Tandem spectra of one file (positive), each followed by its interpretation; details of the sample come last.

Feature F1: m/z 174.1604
58.065 <177> [C3H8N+ (C5H12N2O lost)] 86.097 <136> [C5H12N+ (C3H8N2O lost)] 103.123 <61> [C5H15N2+ (C3H5NO lost)] 129.102 <1000> [C6H13N2O+ (C2H7N lost)] 132.959 <46>
Identity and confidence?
Composition C8H20N3O+; not identified further. Confidence 0.98. Retention time: 6.4 min.
Ranked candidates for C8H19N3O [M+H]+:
1-[3-(dimethylamino)propyl]-3-ethylurea, CCNC(=O)NCCCN(C)C 0.30
3-[3-(dimethylamino)propyl]-1,1-dimethylurea, CN(C)CCCNC(=O)N(C)C 0.03
something else 0.67

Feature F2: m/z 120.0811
77.039 <48> [C6H5+ (C2H5N lost)] 91.054 <235> [C7H7+ (CH3N lost)] 93.070 <119> [C7H9+ (HCN lost)] 95.049 <481> 103.054 <1000> [C8H7+ (NH3 lost)] 105.045 <278> 120.081 <889> [precursor]
What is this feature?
Composition C8H10N+; not identified further. Confidence 1.00. Retention time: 6.2 min.

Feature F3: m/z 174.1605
58.065 <179> [C3H8N+ (C5H12N2O lost)] 86.097 <142> [C5H12N+ (C3H8N2O lost)] 103.123 <62> [C5H15N2+ (C3H5NO lost)] 129.102 <1000> [C6H13N2O+ (C2H7N lost)] 132.959 <52>
Best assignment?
Composition C8H20N3O+; not identified further. Confidence 0.98. Retention time: 6.3 min.
Ranked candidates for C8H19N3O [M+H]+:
1-[3-(dimethylamino)propyl]-3-ethylurea, CCNC(=O)NCCCN(C)C 0.30
3-[3-(dimethylamino)propyl]-1,1-dimethylurea, CN(C)CCCNC(=O)N(C)C 0.03
something else 0.67

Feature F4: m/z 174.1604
58.065 <183> [C3H8N+ (C5H12N2O lost)] 84.081 <43> [C5H10N+ (C3H10N2O lost)] 86.097 <138> [C5H12N+ (C3H8N2O lost)] 103.123 <64> [C5H15N2+ (C3H5NO lost)] 129.102 <1000> [C6H13N2O+ (C2H7N lost)]
Annotation?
Composition C8H20N3O+; not identified further. Confidence 0.98. Retention time: 6.5 min.
Ranked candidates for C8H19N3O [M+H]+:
1-[3-(dimethylamino)propyl]-3-ethylurea, CCNC(=O)NCCCN(C)C 0.30
3-[3-(dimethylamino)propyl]-1,1-dimethylurea, CN(C)CCCNC(=O)N(C)C 0.03
something else 0.67

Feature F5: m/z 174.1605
58.065 <187> [C3H8N+ (C5H12N2O lost)] 84.081 <41> [C5H10N+ (C3H10N2O lost)] 86.097 <161> [C5H12N+ (C3H8N2O lost)] 103.123 <85> [C5H15N2+ (C3H5NO lost)] 129.102 <1000> [C6H13N2O+ (C2H7N lost)] 132.959 <43>
Annotation?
Composition C8H20N3O+; not identified further. Confidence 0.98. Retention time: 6.2 min.
Ranked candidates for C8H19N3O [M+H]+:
1-[3-(dimethylamino)propyl]-3-ethylurea, CCNC(=O)NCCCN(C)C 0.30
3-[3-(dimethylamino)propyl]-1,1-dimethylurea, CN(C)CCCNC(=O)N(C)C 0.03
something else 0.67

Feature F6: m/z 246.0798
69.070 <65> [C5H9+ (C5H7NO4S lost)] 76.022 <83> [C2H6NS+ (C8H10O4 lost)] 79.054 <145> [C6H7+ (C4H9NO4S lost)] 81.070 <86> [C6H9+ (C4H7NO4S lost)] 97.065 <483> [C6H9O+ (C4H7NO3S lost)] 125.060 <1000> [C7H9O2+ (C3H7NO2S lost)] 200.074 <90> [C9H14NO2S+ (CH2O2 lost)]
Identity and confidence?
Composition C10H16NO4S+; not identified further. Class: Carboxylic acids and derivatives. Confidence 0.99. Retention time: 6.4 min.

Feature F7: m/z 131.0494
56.965 <146> 77.039 <128> [C6H5+ (C3H2O lost)] 84.960 <263> 95.049 <267> 103.054 <1000> [C8H7+ (CO lost)] 105.045 <182>
What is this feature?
Composition C9H7O+; not identified further. Confidence 1.00. Retention time: 6.2 min.

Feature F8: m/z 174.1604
58.065 <154> [C3H8N+ (C5H12N2O lost)] 86.097 <146> [C5H12N+ (C3H8N2O lost)] 103.123 <68> [C5H15N2+ (C3H5NO lost)] 129.102 <1000> [C6H13N2O+ (C2H7N lost)] 132.959 <46> 174.160 <41> [precursor]
Best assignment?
Composition C8H20N3O+; not identified further. Confidence 0.98. Retention time: 6.5 min.
Ranked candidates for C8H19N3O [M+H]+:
1-[3-(dimethylamino)propyl]-3-ethylurea, CCNC(=O)NCCCN(C)C 0.30
3-[3-(dimethylamino)propyl]-1,1-dimethylurea, CN(C)CCCNC(=O)N(C)C 0.03
something else 0.67

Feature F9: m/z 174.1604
58.065 <171> [C3H8N+ (C5H12N2O lost)] 86.097 <141> [C5H12N+ (C3H8N2O lost)] 103.123 <61> [C5H15N2+ (C3H5NO lost)] 129.102 <1000> [C6H13N2O+ (C2H7N lost)] 132.959 <51>
What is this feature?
Composition C8H20N3O+; not identified further. Confidence 0.98. Retention time: 6.3 min.
Ranked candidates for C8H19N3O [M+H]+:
1-[3-(dimethylamino)propyl]-3-ethylurea, CCNC(=O)NCCCN(C)C 0.30
3-[3-(dimethylamino)propyl]-1,1-dimethylurea, CN(C)CCCNC(=O)N(C)C 0.03
something else 0.67

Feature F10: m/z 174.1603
58.065 <230> [C3H8N+ (C5H12N2O lost)] 86.097 <174> [C5H12N+ (C3H8N2O lost)] 103.123 <76> [C5H15N2+ (C3H5NO lost)] 129.102 <1000> [C6H13N2O+ (C2H7N lost)] 132.959 <54> 174.160 <46> [precursor]
Annotation?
Composition C8H20N3O+; not identified further. Confidence 0.98. Retention time: 6.4 min.
Ranked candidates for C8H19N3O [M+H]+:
1-[3-(dimethylamino)propyl]-3-ethylurea, CCNC(=O)NCCCN(C)C 0.30
3-[3-(dimethylamino)propyl]-1,1-dimethylurea, CN(C)CCCNC(=O)N(C)C 0.03
something else 0.67

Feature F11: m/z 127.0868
53.039 <46> [C4H5+ (C2H6N2O lost)] 56.050 <334> [C3H6N+ (C3H5NO lost)] 57.070 <75> [C4H9+ (C2H2N2O lost)] 67.054 <86> [C5H7+ (CH4N2O lost)] 69.034 <44> [C4H5O+ (C2H6N2 lost)] 81.034 <57> [C5H5O+ (CH6N2 lost)] 84.081 <1000> [C5H10N+ (HNCO lost)] 97.008 <52> 99.044 <42> 109.029 <51> 113.019 <97> 116.966 <65> 127.087 <348> [precursor]
Identity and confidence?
C6H11N2O+; most likely C6H10N2O as [M+H]+. No structure assigned. Confidence 0.90. Retention time: 6.2 min.
Ranked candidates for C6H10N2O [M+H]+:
C=CC1NC(=O)NC1C (in silico) 0.14
4-ethyl-5,6-dihydro-1H-pyrimidin-2-one, CCC1=NC(=O)NCC1 0.10
5-ethyl-3,4-dihydro-1H-pyrimidin-2-one, CCC1=CNC(=O)NC1 0.06
5-ethyl-4-methyl-1,3-oxazol-2-amine, CCc1oc(N)nc1C 0.04
4-ethyl-5-methyl-1,3-oxazol-2-amine, CCc1nc(N)oc1C 0.04
something else 0.62

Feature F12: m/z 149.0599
55.935 <139> 56.965 <99> 60.987 <56> 65.039 <188> [C5H5+ (C4H4O2 lost)] 77.039 <112> [C6H5+ (C3H4O2 lost)] 78.997 <186> 79.054 <500> [C6H7+ (C3H2O2 lost)] 84.960 <433> 91.054 <72> [C7H7+ (C2H2O2 lost)] 91.956 <59> 93.070 <74> [C7H9+ (C2O2 lost)] 95.049 <254> [C6H7O+ (C3H2O lost)] 97.008 <512> 102.970 <62> 103.054 <1000> [C8H7+ (CH2O2 lost)] 105.045 <183> 106.992 <81> 107.049 <202> [C7H7O+ (C2H2O lost)] 111.023 <279> 119.951 <41> 121.029 <89> [C7H5O2+ (C2H4 lost)] 121.040 <79> 125.003 <157>
What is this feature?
Composition C9H9O2+; not identified further. Confidence 1.00. Retention time: 6.2 min.

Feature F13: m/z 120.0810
55.935 <100> 77.039 <41> [C6H5+ (C2H5N lost)] 91.054 <260> [C7H7+ (CH3N lost)] 93.070 <144> [C7H9+ (HCN lost)] 95.049 <463> 103.054 <1000> [C8H7+ (NH3 lost)] 105.045 <295> 120.081 <862> [precursor]
Which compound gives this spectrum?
Composition C8H10N+; not identified further. Confidence 1.00. Retention time: 6.2 min.

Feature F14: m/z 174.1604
58.065 <149> [C3H8N+ (C5H12N2O lost)] 84.081 <44> [C5H10N+ (C3H10N2O lost)] 86.097 <145> [C5H12N+ (C3H8N2O lost)] 103.123 <76> [C5H15N2+ (C3H5NO lost)] 129.102 <1000> [C6H13N2O+ (C2H7N lost)]
What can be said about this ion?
Composition C8H20N3O+; not identified further. Confidence 0.98. Retention time: 6.2 min.
Ranked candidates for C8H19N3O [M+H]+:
1-[3-(dimethylamino)propyl]-3-ethylurea, CCNC(=O)NCCCN(C)C 0.30
3-[3-(dimethylamino)propyl]-1,1-dimethylurea, CN(C)CCCNC(=O)N(C)C 0.03
something else 0.67

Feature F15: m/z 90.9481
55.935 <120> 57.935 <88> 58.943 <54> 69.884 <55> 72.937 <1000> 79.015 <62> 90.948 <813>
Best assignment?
Unassigned. Retention time: 6.3 min.

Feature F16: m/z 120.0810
55.935 <520> 72.937 <107> 77.039 <188> [C6H5+ (C2H5N lost)] 90.948 <134> 91.054 <202> [C7H7+ (CH3N lost)] 93.070 <180> [C7H9+ (HCN lost)] 95.049 <356> 103.054 <1000> [C8H7+ (NH3 lost)] 104.964 <49> 105.045 <232> 106.004 <66> 120.081 <906> [precursor]
Annotation?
Composition C8H10N+; not identified further. Confidence 0.99. Retention time: 6.4 min.

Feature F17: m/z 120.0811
55.935 <363> 72.937 <50> 77.039 <41> [C6H5+ (C2H5N lost)] 90.948 <97> 91.054 <293> [C7H7+ (CH3N lost)] 93.070 <141> [C7H9+ (HCN lost)] 95.049 <474> 103.054 <1000> [C8H7+ (NH3 lost)] 105.045 <316> 106.004 <45> 120.081 <923> [precursor]
Best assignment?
Composition C8H10N+; not identified further. Confidence 0.99. Retention time: 6.3 min.

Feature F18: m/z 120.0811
55.935 <189> 77.039 <46> [C6H5+ (C2H5N lost)] 90.948 <55> 91.054 <205> [C7H7+ (CH3N lost)] 93.070 <114> [C7H9+ (HCN lost)] 95.049 <401> 103.054 <1000> [C8H7+ (NH3 lost)] 105.045 <288> 120.081 <817> [precursor]
What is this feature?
Composition C8H10N+; not identified further. Confidence 1.00. Retention time: 6.3 min.

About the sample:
Source: Mus musculus
MS platform: Orbitrap ID-X
Preparation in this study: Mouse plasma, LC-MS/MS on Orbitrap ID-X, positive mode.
Material: plasma
Method: positive mode, Orbitrap ID-X
Treatment: Bothrops atrox venom
Time: 1 h
Data set: Snake Metabolomics bothrops Daboia
